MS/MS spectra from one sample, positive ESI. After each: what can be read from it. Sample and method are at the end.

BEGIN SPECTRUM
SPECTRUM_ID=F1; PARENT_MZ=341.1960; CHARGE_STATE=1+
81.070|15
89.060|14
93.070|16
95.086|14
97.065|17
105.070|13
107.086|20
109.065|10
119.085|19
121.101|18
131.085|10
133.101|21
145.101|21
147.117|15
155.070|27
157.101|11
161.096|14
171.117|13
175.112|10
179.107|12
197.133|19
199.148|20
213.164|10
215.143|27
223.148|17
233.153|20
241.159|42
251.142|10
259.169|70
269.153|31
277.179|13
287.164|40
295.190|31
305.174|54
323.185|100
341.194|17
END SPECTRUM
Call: Composition C18H29O6+; not identified further. Elutes at 214 s.

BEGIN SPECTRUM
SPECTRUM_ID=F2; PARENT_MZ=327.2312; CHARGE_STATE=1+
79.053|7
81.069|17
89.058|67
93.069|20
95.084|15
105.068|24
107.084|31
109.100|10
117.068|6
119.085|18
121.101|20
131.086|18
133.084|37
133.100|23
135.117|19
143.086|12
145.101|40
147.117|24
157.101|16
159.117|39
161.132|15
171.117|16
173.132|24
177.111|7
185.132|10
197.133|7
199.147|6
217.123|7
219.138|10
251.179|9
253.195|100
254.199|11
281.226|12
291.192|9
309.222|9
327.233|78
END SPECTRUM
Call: Assigned ions: 253.195 C19H25+, 145.101 C11H13+. Composition C22H31O2+; not identified further. Elutes at 225 s.

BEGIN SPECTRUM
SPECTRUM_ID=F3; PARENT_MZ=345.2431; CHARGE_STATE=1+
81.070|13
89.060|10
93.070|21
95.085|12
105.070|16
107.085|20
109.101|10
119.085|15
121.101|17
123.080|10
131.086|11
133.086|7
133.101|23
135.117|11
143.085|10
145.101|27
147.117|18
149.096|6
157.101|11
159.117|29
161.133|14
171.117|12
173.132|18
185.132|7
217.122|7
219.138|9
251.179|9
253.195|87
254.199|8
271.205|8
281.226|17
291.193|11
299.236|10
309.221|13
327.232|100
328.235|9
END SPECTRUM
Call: Peaks explained: 327.232 C22H31O2+, 253.195 C19H25+, 159.117 C12H15+. Composition C22H33O3+; not identified further. Elutes at 224 s.

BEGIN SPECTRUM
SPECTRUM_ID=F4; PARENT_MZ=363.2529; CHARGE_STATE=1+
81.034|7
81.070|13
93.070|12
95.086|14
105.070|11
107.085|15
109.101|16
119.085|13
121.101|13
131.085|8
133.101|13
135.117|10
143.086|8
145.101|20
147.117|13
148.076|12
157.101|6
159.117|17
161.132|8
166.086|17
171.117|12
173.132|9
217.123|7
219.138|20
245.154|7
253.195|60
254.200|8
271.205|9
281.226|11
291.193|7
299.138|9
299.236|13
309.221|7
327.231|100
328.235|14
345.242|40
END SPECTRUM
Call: Assigned ions: 345.242 C22H33O3+, 327.231 C22H31O2+, 253.195 C19H25+. C22H35O4+; most likely C22H34O4 as [M+H]+. No structure assigned. Class: Steroids and steroid derivatives. Elutes at 223 s.
Chance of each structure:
- Dinorhyocholic acid, CC(C(=O)O)C1CCC2C3C(O)C(O)C4CC(O)CCC4(C)C3CCC12C as [M+H-H2O]+: 12%
- CC1C(=O)OC2CC3C4CCC5CC(O)C(O)CC5(C)C4CCC3(C)C21 as [M+H]+: 9%
- CC(C(=O)O)C1CCC2C3CCC4CC(O)CCC4(C)C3C(=O)CC12C as [M+H]+: 8%
- Dinoravicholic acid, CC(C(=O)O)C1C(O)CC2C3C(O)CC4CC(O)CCC4(C)C3CCC21C as [M+H-H2O]+: 7%
- none of these: 64%

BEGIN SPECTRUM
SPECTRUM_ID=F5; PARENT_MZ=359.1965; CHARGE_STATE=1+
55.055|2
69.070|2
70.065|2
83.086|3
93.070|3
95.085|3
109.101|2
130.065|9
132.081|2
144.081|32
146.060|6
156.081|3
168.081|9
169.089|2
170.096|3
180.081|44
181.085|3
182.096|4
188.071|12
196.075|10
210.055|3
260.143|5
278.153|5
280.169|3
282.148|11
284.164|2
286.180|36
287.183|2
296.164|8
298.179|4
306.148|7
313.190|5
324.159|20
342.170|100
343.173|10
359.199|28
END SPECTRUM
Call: C20H27N2O4+; most likely C20H26N2O4 as [M+H]+. No structure assigned. Elutes at 215 s.
Chance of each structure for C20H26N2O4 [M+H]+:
- O=C(O)CCCCCCCC1NC(C(=O)O)Cc2c1[nH]c1ccccc21 (in silico): 17%
- none of these: 83%

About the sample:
Sample origin: Homo sapiens
Instrument: Q Exactive
Study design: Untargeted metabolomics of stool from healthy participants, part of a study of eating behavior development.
Method: C18 RP-UHPLC, Q Exactive, positive mode
Clinical group: healthy
Material: stool
Extract: ethanol-water (9:1)
Data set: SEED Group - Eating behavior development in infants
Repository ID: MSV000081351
